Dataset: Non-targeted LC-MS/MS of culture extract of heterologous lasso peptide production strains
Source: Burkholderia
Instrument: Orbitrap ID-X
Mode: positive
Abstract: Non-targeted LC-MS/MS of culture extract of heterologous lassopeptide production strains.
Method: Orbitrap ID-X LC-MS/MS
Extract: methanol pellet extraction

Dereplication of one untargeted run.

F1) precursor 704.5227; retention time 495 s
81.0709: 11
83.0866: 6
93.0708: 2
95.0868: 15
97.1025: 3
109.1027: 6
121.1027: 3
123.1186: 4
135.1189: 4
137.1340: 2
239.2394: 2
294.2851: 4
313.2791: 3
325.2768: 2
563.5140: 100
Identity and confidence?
The ion is C38H75NO8P+. Likely class: Glycerophospholipids.
Peak assignments: 563.5140 C33H72O4P+

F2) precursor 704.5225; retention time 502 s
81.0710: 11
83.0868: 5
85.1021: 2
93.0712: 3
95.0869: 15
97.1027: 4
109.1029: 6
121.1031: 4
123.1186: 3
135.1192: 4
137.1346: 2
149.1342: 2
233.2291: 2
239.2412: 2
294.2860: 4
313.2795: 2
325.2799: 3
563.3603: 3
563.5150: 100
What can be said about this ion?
The ion is C38H75NO8P+. Likely class: Glycerophospholipids.
Peak assignments: 563.5150 C33H72O4P+

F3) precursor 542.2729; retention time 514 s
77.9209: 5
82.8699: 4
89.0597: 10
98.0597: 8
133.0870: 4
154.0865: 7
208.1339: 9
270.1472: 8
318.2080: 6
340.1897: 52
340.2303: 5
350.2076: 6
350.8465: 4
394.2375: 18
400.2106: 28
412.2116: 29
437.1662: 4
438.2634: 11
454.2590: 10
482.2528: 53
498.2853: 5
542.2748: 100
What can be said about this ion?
C28H41NNaO8+; most likely C28H41NO8 as [M+Na]+. No structure assigned.
Structure candidates for C28H41NO8 [M+Na]+, most likely first: Thailanstatin D, CC(=O)OC(C)C=CC(=O)NC1CC(C)C(CC=C(C)C=CC2CC3(CO3)CC(CC(=O)O)O2)OC1C, p=28%; Spliceostatin D, C=C1CC(CC(=O)O)OC(C=CC(C)=CCC2OC(C)C(NC(=O)C=CC(C)OC(C)=O)CC2C)C1O, p=7%; C=C1OC12CC(C)(O)OC(C=CC(C)=CCC1OC(C)C(NC(=O)C=CC(C)OC(C)=O)CC1C)C2O, p=5%; something else, p=60%
Peak assignments: 542.2748 precursor; 454.2590 C27H36NO5+ loss of CH5NaO3; 438.2634 C27H36NO4+; 412.2116 C24H30NO5+; 394.2375 C25H32NO3+; 350.2076 C21H29NNaO2+; 340.1897 C21H26NO3+; 270.1472 C15H21NNaO2+; 208.1339 C12H18NO2+; 154.0865 C8H12NO2+; 98.0597 C5H8NO+

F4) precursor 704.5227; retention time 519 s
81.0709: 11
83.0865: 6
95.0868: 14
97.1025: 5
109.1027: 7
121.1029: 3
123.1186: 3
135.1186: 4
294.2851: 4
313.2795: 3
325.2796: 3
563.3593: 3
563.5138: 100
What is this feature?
The ion is C38H75NO8P+. Likely class: Glycerophospholipids.
Peak assignments: 563.5138 C33H72O4P+

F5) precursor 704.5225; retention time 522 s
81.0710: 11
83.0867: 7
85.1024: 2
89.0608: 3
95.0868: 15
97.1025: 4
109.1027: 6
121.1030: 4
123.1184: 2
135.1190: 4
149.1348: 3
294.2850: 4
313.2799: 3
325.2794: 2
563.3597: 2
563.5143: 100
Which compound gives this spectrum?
The ion is C38H75NO8P+. Likely class: Glycerophospholipids.
Peak assignments: 563.5143 C33H72O4P+

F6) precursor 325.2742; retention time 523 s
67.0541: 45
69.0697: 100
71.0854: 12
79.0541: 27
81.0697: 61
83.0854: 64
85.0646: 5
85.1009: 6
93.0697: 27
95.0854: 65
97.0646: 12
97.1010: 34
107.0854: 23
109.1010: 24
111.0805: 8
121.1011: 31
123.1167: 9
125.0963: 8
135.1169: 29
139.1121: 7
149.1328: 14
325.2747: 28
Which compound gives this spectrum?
The ion is C20H37O3+. Likely class: Glycerolipids.
Peak assignments: 325.2747 precursor; 149.1328 C11H17+; 139.1121 C9H15O+; 135.1169 C10H15+; 125.0963 C8H13O+; 123.1167 C9H15+; 121.1011 C9H13+; 111.0805 C7H11O+; 109.1010 C8H13+; 107.0854 C8H11+; 97.1010 C7H13+; 97.0646 C6H9O+; 95.0854 C7H11+; 93.0697 C7H9+; 85.1009 C6H13+; 85.0646 C5H9O+; 83.0854 C6H11+; 81.0697 C6H9+; 79.0541 C6H7+; 71.0854 C5H11+; 69.0697 C5H9+; 67.0541 C5H7+

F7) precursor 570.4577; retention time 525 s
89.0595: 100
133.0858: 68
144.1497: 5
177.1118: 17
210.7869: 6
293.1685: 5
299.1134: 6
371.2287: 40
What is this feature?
C29H64NO9+; most likely C29H60O9 as [M+NH4]+. No structure assigned. Likely class: Organooxygen compounds.
Structure candidates for C29H60O9 [M+NH4]+, most likely first: CCCCCCCCCCCC(C)OCCOCCOCCOCCOCCOCCOCCOCCO, p=26%; CCCCCCCCCCCCCOCCOCCOCCOCCOCCOCCOCCOCCO, p=14%; CCCCCCCCCCC(CC)OCCOCCOCCOCCOCCOCCOCCOCCO (in silico), p=4%; CCCCCCC(CCCCCC)OCCOCCOCCOCCOCCOCCOCCOCCO (in silico), p=3%; something else, p=53%
Peak assignments: 371.2287 C16H35O9+; 177.1118 C8H17O4+; 89.0595 C4H9O2+

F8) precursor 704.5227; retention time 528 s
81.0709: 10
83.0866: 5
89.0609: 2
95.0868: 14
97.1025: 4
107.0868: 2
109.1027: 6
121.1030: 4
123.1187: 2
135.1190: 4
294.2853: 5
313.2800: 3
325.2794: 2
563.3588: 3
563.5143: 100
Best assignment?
The ion is C38H75NO8P+. Likely class: Glycerophospholipids.
Peak assignments: 563.5143 C33H72O4P+

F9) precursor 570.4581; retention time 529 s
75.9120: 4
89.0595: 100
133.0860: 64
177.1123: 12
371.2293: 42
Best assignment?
C29H64NO9+; most likely C29H60O9 as [M+NH4]+. No structure assigned. Likely class: Organooxygen compounds.
Structure candidates for C29H60O9 [M+NH4]+, most likely first: CCCCCCCCCCCC(C)OCCOCCOCCOCCOCCOCCOCCOCCO, p=26%; CCCCCCCCCCCCCOCCOCCOCCOCCOCCOCCOCCOCCO, p=14%; CCCCCCCCCCC(CC)OCCOCCOCCOCCOCCOCCOCCOCCO (in silico), p=4%; CCCCCCC(CCCCCC)OCCOCCOCCOCCOCCOCCOCCOCCO (in silico), p=3%; something else, p=53%
Peak assignments: 177.1123 C8H17O4+; 89.0595 C4H9O2+

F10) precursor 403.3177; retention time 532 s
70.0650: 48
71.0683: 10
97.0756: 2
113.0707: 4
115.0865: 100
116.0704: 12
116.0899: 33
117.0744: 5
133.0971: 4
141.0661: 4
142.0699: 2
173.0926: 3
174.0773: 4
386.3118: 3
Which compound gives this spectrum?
C21H43N2O5+; most likely C21H42N2O5 as [M+H]+. No structure assigned. Likely class: Carboxylic acids and derivatives.
Structure candidates for C21H42N2O5 [M+H]+, most likely first: CCCCCCCCCCCCCC(O)C(O)C(=O)NC(CCCN)C(=O)O (in silico), p=13%; NCCCC(NC(=O)CC(O)CCCCCCCCCCCCCO)C(=O)O (in silico), p=7%; something else, p=80%
Peak assignments: 116.0704 C5H10NO2+; 115.0865 C5H11N2O+; 70.0650 C4H8N+

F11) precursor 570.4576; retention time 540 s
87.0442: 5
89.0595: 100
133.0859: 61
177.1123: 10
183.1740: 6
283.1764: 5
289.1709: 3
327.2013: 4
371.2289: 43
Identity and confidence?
C29H64NO9+; most likely C29H60O9 as [M+NH4]+. No structure assigned. Likely class: Organooxygen compounds.
Structure candidates for C29H60O9 [M+NH4]+, most likely first: CCCCCCCCCCCC(C)OCCOCCOCCOCCOCCOCCOCCOCCO, p=26%; CCCCCCCCCCCCCOCCOCCOCCOCCOCCOCCOCCOCCO, p=14%; CCCCCCCCCCC(CC)OCCOCCOCCOCCOCCOCCOCCOCCO (in silico), p=4%; CCCCCCC(CCCCCC)OCCOCCOCCOCCOCCOCCOCCOCCO (in silico), p=3%; something else, p=53%
Peak assignments: 327.2013 C14H31O8+; 183.1740 C12H23O+; 177.1123 C8H17O4+; 89.0595 C4H9O2+; 87.0442 C4H7O2+

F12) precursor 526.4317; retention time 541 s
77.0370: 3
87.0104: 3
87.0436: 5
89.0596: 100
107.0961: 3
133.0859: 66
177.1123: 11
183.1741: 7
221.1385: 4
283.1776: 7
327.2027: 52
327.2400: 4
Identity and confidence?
C27H60NO8+; most likely C27H56O8 as [M+NH4]+. No structure assigned. Likely class: Organooxygen compounds.
Structure candidates for C27H56O8 [M+NH4]+, most likely first: CCCCCCCCCCCCCOCCOCCOCCOCCOCCOCCOCCO, p=19%; CCCCCCCCCCCC(C)OCCOCCOCCOCCOCCOCCOCCO (in silico), p=10%; something else, p=71%
Peak assignments: 183.1741 C12H23O+; 87.0436 C4H7O2+

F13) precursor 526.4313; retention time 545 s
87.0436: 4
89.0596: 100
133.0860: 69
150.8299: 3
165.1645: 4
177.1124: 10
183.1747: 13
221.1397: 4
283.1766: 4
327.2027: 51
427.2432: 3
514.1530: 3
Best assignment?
C27H60NO8+; most likely C27H56O8 as [M+NH4]+. No structure assigned. Likely class: Organooxygen compounds.
Structure candidates for C27H56O8 [M+NH4]+, most likely first: CCCCCCCCCCCCCOCCOCCOCCOCCOCCOCCOCCO, p=19%; CCCCCCCCCCCC(C)OCCOCCOCCOCCOCCOCCOCCO (in silico), p=10%; something else, p=71%
Peak assignments: 183.1747 C12H23O+

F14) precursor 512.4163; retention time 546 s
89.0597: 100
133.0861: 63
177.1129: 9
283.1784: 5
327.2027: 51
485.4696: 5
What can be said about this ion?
C26H58NO8+; most likely C26H54O8 as [M+NH4]+. No structure assigned. Likely class: Organooxygen compounds.
Structure candidates for C26H54O8 [M+NH4]+, most likely first: Dodecylheptaglycol, CCCCCCCCCCCCOCCOCCOCCOCCOCCOCCOCCO, p=30%; CCCCCCCCCCC(C)OCCOCCOCCOCCOCCOCCOCCO (in silico), p=5%; something else, p=65%
Peak assignments: 177.1129 C8H17O4+; 89.0597 C4H9O2+

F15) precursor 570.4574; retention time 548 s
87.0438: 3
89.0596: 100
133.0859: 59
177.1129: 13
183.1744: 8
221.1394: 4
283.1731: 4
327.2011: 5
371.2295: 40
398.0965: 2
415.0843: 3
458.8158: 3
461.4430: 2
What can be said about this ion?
C29H64NO9+; most likely C29H60O9 as [M+NH4]+. No structure assigned. Likely class: Organooxygen compounds.
Structure candidates for C29H60O9 [M+NH4]+, most likely first: CCCCCCCCCCCC(C)OCCOCCOCCOCCOCCOCCOCCOCCO, p=26%; CCCCCCCCCCCCCOCCOCCOCCOCCOCCOCCOCCOCCO, p=14%; CCCCCCCCCCC(CC)OCCOCCOCCOCCOCCOCCOCCOCCO (in silico), p=4%; CCCCCCC(CCCCCC)OCCOCCOCCOCCOCCOCCOCCOCCO (in silico), p=3%; something else, p=53%
Peak assignments: 327.2011 C14H31O8+; 183.1744 C12H23O+; 177.1129 C8H17O4+; 89.0596 C4H9O2+

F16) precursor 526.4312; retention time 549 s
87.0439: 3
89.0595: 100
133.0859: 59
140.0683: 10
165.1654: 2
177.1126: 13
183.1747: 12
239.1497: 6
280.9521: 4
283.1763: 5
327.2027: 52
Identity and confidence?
C27H60NO8+; most likely C27H56O8 as [M+NH4]+. No structure assigned. Likely class: Organooxygen compounds.
Structure candidates for C27H56O8 [M+NH4]+, most likely first: CCCCCCCCCCCCCOCCOCCOCCOCCOCCOCCOCCO, p=19%; CCCCCCCCCCCC(C)OCCOCCOCCOCCOCCOCCOCCO (in silico), p=10%; something else, p=71%
Peak assignments: 239.1497 C10H23O6+; 183.1747 C12H23O+

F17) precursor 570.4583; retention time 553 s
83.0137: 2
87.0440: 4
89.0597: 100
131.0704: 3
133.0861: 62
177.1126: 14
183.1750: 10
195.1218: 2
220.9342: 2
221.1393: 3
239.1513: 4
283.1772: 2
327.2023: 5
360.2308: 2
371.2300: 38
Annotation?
C29H64NO9+; most likely C29H60O9 as [M+NH4]+. No structure assigned. Likely class: Organooxygen compounds.
Structure candidates for C29H60O9 [M+NH4]+, most likely first: CCCCCCCCCCCC(C)OCCOCCOCCOCCOCCOCCOCCOCCO, p=26%; CCCCCCCCCCCCCOCCOCCOCCOCCOCCOCCOCCOCCO, p=14%; CCCCCCCCCCC(CC)OCCOCCOCCOCCOCCOCCOCCOCCO (in silico), p=4%; CCCCCCC(CCCCCC)OCCOCCOCCOCCOCCOCCOCCOCCO (in silico), p=3%; something else, p=53%
Peak assignments: 327.2023 C14H31O8+; 183.1750 C12H23O+; 177.1126 C8H17O4+; 89.0597 C4H9O2+; 87.0440 C4H7O2+

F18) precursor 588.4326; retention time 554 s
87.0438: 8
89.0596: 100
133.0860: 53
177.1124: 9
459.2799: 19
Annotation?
C28H62NO11+; most likely C28H58O11 as [M+NH4]+. No structure assigned. Likely class: Organooxygen compounds.
Structure candidates for C28H58O11 [M+NH4]+, most likely first: CCCCCCCCOCCOCCOCCOCCOCCOCCOCCOCCOCCOCCO, p=35%; CCCCC(CC)COCCOCCOCCOCCOCCOCCOCCOCCOCCOCCO, p=7%; something else, p=58%
Peak assignments: 459.2799 C20H43O11+; 177.1124 C8H17O4+; 89.0596 C4H9O2+; 87.0438 C4H7O2+

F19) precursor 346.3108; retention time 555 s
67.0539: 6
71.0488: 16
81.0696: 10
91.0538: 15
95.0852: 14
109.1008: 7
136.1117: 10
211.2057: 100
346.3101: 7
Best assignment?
C23H40NO+; most likely C23H40NO as [M]+. No structure assigned. Likely class: Benzene and substituted derivatives.
Structure candidates for C23H40NO [M]+, most likely first: CCCCCCCCCCC(=O)CCC[N+](C)(C)Cc1ccccc1 (in silico), p=17%; something else, p=83%
Peak assignments: 346.3101 precursor; 211.2057 C14H27O+; 136.1117 C9H14N+; 109.1008 C8H13+; 95.0852 C7H11+; 91.0538 C7H7+; 81.0696 C6H9+; 71.0488 C4H7O+; 67.0539 C5H7+

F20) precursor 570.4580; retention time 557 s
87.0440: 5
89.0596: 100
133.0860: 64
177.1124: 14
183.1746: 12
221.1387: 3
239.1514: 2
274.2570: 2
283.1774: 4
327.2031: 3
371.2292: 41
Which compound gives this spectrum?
C29H64NO9+; most likely C29H60O9 as [M+NH4]+. No structure assigned. Likely class: Organooxygen compounds.
Structure candidates for C29H60O9 [M+NH4]+, most likely first: CCCCCCCCCCCC(C)OCCOCCOCCOCCOCCOCCOCCOCCO, p=26%; CCCCCCCCCCCCCOCCOCCOCCOCCOCCOCCOCCOCCO, p=14%; CCCCCCCCCCC(CC)OCCOCCOCCOCCOCCOCCOCCOCCO (in silico), p=4%; CCCCCCC(CCCCCC)OCCOCCOCCOCCOCCOCCOCCOCCO (in silico), p=3%; something else, p=53%
Peak assignments: 183.1746 C12H23O+; 177.1124 C8H17O4+; 89.0596 C4H9O2+; 87.0440 C4H7O2+

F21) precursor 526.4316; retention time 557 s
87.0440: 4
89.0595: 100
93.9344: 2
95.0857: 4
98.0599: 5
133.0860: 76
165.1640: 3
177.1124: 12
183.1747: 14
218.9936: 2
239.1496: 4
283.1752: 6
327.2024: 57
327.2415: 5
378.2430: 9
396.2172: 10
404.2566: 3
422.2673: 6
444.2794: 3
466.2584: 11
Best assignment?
C27H60NO8+; most likely C27H56O8 as [M+NH4]+. No structure assigned. Likely class: Organooxygen compounds.
Structure candidates for C27H56O8 [M+NH4]+, most likely first: CCCCCCCCCCCCCOCCOCCOCCOCCOCCOCCOCCO, p=19%; CCCCCCCCCCCC(C)OCCOCCOCCOCCOCCOCCOCCO (in silico), p=10%; something else, p=71%
Peak assignments: 327.2024 C14H31O8+; 283.1752 C12H27O7+; 183.1747 C12H23O+

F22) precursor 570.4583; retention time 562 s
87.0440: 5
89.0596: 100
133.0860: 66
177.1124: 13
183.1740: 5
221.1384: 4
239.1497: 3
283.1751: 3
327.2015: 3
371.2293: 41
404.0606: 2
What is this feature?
C29H64NO9+; most likely C29H60O9 as [M+NH4]+. No structure assigned. Likely class: Organooxygen compounds.
Structure candidates for C29H60O9 [M+NH4]+, most likely first: CCCCCCCCCCCC(C)OCCOCCOCCOCCOCCOCCOCCOCCO, p=26%; CCCCCCCCCCCCCOCCOCCOCCOCCOCCOCCOCCOCCO, p=14%; CCCCCCCCCCC(CC)OCCOCCOCCOCCOCCOCCOCCOCCO (in silico), p=4%; CCCCCCC(CCCCCC)OCCOCCOCCOCCOCCOCCOCCOCCO (in silico), p=3%; something else, p=53%
Peak assignments: 183.1740 C12H23O+; 177.1124 C8H17O4+; 89.0596 C4H9O2+; 87.0440 C4H7O2+

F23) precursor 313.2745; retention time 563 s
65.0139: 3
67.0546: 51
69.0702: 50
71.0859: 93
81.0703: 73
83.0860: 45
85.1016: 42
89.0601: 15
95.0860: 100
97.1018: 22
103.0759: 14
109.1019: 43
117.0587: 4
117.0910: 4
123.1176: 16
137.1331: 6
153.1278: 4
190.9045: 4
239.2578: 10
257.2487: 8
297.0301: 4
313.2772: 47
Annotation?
The ion is C19H37O3+. Likely class: Glycerolipids.
Peak assignments: 313.2772 precursor; 137.1331 C10H17+; 123.1176 C9H15+; 109.1019 C8H13+; 103.0759 C5H11O2+; 97.1018 C7H13+; 95.0860 C7H11+; 85.1016 C6H13+; 83.0860 C6H11+; 81.0703 C6H9+; 71.0859 C5H11+; 69.0702 C5H9+; 67.0546 C5H7+

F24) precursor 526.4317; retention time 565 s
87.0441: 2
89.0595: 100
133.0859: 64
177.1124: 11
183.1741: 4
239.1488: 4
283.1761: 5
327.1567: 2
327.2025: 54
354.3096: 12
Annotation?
C27H60NO8+; most likely C27H56O8 as [M+NH4]+. No structure assigned. Likely class: Organooxygen compounds.
Structure candidates for C27H56O8 [M+NH4]+, most likely first: CCCCCCCCCCCCCOCCOCCOCCOCCOCCOCCOCCO, p=19%; CCCCCCCCCCCC(C)OCCOCCOCCOCCOCCOCCOCCO (in silico), p=10%; something else, p=71%
Peak assignments: 283.1761 C12H27O7+; 239.1488 C10H23O6+

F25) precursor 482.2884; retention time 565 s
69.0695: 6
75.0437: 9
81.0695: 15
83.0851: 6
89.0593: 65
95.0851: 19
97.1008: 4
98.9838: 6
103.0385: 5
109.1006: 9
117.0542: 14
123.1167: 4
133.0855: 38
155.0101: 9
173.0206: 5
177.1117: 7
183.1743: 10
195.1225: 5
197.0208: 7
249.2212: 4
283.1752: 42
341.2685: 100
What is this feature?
The ion is C22H45NO8P+. Likely class: Glycerophospholipids.
Peak assignments: 341.2685 C20H37O4+; 249.2212 C17H29O+; 197.0208 C5H10O6P+; 195.1225 C8H19O5+; 183.1743 C12H23O+; 177.1117 C8H17O4+; 173.0206 C3H10O6P+; 155.0101 C3H8O5P+; 123.1167 C9H15+; 117.0542 C5H9O3+; 109.1006 C8H13+; 103.0385 C4H7O3+; 98.9838 H4O4P+; 97.1008 C7H13+; 95.0851 C7H11+; 89.0593 C4H9O2+; 83.0851 C6H11+; 81.0695 C6H9+; 75.0437 C3H7O2+; 69.0695 C5H9+
